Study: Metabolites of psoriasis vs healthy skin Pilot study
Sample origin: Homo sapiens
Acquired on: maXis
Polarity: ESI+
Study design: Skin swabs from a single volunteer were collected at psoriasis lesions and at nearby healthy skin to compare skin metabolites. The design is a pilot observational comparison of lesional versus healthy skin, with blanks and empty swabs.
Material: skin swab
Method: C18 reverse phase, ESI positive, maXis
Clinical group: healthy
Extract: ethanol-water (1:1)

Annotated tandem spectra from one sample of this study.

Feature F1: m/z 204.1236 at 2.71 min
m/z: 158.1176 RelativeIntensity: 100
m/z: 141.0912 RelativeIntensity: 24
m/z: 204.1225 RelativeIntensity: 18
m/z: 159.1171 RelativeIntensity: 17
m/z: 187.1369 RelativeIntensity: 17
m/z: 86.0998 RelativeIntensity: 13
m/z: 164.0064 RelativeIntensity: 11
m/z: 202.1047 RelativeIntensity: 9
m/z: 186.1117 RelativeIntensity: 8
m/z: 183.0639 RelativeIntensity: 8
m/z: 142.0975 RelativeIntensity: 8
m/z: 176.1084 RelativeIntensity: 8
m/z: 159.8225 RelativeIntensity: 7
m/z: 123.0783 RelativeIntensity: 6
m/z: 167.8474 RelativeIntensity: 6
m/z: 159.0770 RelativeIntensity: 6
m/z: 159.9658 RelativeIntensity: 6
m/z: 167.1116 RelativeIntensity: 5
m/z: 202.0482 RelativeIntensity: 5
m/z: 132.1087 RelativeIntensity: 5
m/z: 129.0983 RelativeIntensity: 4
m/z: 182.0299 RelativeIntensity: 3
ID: The ion is C9H18NO4+. Likely class: Carboxylic acids and derivatives.
Peaks:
  m/z 204.1225 C9H18NO4+ (precursor)
  m/z 186.1117 C9H16NO3+
  m/z 158.1176 C8H16NO2+
  m/z 141.0912 C8H13O2+

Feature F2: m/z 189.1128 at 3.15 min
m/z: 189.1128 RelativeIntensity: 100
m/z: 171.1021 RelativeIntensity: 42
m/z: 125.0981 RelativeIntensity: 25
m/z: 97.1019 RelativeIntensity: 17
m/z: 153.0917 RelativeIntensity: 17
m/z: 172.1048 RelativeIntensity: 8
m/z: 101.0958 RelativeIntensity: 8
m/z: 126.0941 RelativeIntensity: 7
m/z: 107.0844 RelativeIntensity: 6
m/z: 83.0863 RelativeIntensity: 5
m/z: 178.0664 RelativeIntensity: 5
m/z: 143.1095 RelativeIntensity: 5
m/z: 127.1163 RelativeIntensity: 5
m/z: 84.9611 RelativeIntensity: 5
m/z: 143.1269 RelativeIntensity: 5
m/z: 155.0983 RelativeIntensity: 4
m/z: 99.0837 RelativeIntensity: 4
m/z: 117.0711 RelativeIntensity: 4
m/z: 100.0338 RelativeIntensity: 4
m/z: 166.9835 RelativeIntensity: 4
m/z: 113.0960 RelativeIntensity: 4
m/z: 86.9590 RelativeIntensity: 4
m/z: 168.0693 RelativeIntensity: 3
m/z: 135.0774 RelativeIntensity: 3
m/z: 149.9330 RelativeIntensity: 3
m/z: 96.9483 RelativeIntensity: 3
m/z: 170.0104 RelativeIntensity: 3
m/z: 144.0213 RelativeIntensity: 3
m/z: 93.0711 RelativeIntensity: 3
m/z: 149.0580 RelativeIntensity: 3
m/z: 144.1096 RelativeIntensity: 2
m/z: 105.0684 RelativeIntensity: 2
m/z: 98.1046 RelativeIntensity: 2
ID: Likely formula C9H16O4 ([M+H]+, ion C9H17O4+).
Possible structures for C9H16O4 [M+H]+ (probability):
  Azelaic acid, O=C(O)CCCCCCCC(=O)O 0.32
  something else 0.68
Peaks:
  m/z 189.1128 C9H17O4+ (precursor)
  m/z 171.1021 C9H15O3+
  m/z 153.0917 C9H13O2+
  m/z 113.0960 C7H13O+
  m/z 101.0958 C6H13O+
  m/z 97.1019 C7H13+
  m/z 83.0863 C6H11+

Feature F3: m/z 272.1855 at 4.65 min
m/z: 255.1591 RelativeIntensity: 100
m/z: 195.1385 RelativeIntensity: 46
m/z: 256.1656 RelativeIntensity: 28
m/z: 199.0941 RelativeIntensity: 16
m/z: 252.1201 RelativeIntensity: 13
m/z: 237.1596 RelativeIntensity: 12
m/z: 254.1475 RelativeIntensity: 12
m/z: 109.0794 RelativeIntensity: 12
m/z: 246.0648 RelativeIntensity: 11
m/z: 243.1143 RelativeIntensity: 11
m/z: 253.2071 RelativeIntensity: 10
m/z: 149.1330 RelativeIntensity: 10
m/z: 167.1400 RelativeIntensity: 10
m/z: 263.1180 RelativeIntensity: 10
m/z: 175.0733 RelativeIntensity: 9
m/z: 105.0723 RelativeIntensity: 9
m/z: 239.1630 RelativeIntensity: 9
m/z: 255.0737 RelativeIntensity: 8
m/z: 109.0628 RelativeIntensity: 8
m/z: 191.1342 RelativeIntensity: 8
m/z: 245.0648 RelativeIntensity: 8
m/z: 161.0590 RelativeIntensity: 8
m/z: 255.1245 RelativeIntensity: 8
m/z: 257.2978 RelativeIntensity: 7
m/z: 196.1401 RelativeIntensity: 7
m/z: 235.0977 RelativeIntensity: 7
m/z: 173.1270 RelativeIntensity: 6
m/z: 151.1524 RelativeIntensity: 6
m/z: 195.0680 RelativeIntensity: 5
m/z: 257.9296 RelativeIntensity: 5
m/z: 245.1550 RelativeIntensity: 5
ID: The ion is C14H26NO4+.
Peaks:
  m/z 255.1591 C14H23O4+
  m/z 195.1385 C12H19O2+
  m/z 149.1330 C11H17+

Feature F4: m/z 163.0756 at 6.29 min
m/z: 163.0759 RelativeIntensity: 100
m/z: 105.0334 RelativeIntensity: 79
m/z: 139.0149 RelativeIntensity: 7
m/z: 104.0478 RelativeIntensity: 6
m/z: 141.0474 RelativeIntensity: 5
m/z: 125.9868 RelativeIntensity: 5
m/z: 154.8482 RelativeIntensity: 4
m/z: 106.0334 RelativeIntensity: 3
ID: Likely formula C10H10O2 ([M+H]+, ion C10H11O2+).
Possible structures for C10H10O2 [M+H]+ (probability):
  Allyl benzoate, C=CCOC(=O)c1ccccc1 0.27
  Benzoylacetone, CC(=O)CC(=O)c1ccccc1 0.13
  1-(7-methoxycyclohepta-1,3,4,6-tetraen-1-yl)ethanone, COC1=CC=C=CC=C1C(C)=O 0.06
  something else 0.54
Peaks:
  m/z 163.0759 C10H11O2+ (precursor)
  m/z 105.0334 C7H5O+

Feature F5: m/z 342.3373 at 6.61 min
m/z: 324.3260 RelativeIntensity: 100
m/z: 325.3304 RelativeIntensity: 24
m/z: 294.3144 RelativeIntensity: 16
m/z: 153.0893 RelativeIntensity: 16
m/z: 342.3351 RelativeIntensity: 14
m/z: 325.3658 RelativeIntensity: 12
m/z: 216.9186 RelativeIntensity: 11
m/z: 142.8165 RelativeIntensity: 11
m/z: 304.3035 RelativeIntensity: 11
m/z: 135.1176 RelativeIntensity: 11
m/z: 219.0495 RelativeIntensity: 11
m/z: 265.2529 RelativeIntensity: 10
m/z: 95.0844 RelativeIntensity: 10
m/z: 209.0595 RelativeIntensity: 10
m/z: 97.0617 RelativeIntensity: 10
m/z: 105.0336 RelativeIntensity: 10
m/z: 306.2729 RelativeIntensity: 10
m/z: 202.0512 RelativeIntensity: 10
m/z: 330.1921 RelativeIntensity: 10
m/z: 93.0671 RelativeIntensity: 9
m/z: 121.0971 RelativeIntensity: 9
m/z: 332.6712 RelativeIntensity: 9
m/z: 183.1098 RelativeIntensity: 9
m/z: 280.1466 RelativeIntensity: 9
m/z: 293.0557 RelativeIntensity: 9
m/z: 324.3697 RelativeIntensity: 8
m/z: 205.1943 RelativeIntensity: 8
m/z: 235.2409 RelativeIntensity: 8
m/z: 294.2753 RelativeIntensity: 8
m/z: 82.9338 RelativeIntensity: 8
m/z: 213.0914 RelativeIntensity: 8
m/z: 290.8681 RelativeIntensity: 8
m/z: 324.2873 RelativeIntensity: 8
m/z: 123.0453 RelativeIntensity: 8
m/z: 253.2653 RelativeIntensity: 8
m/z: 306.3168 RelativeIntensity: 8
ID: The ion is C21H44NO2+.
Peaks:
  m/z 342.3351 C21H44NO2+ (precursor)
  m/z 324.3260 C21H42NO+
  m/z 294.3144 C20H40N+
  m/z 265.2529 C18H33O+
  m/z 135.1176 C10H15+

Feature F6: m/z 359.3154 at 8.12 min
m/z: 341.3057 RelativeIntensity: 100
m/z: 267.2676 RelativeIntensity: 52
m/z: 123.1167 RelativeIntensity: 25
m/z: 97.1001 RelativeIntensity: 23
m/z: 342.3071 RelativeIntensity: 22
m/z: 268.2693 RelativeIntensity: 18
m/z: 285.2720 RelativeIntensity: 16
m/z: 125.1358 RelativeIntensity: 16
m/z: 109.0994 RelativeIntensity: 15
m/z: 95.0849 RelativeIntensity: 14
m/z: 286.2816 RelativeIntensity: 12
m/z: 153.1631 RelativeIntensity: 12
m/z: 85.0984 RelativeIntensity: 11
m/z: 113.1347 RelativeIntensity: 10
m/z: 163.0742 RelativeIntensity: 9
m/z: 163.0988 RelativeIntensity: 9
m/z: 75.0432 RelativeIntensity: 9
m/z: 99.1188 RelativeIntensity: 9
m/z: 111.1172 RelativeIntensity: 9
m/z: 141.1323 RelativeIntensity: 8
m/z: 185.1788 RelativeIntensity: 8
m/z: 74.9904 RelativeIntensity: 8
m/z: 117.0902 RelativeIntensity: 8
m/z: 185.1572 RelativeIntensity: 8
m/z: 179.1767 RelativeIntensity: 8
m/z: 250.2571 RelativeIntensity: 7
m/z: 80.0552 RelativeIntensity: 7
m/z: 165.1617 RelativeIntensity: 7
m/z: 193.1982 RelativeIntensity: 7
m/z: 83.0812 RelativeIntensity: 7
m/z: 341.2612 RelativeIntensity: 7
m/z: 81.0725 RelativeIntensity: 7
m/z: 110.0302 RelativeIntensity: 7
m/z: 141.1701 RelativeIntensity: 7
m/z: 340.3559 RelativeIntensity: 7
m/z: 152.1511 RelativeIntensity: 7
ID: The ion is C21H43O4+.
Peaks:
  m/z 341.3057 C21H41O3+
  m/z 267.2676 C18H35O+
  m/z 153.1631 C11H21+
  m/z 123.1167 C9H15+
  m/z 117.0902 C6H13O2+
  m/z 111.1172 C8H15+
  m/z 95.0849 C7H11+
  m/z 75.0432 C3H7O2+
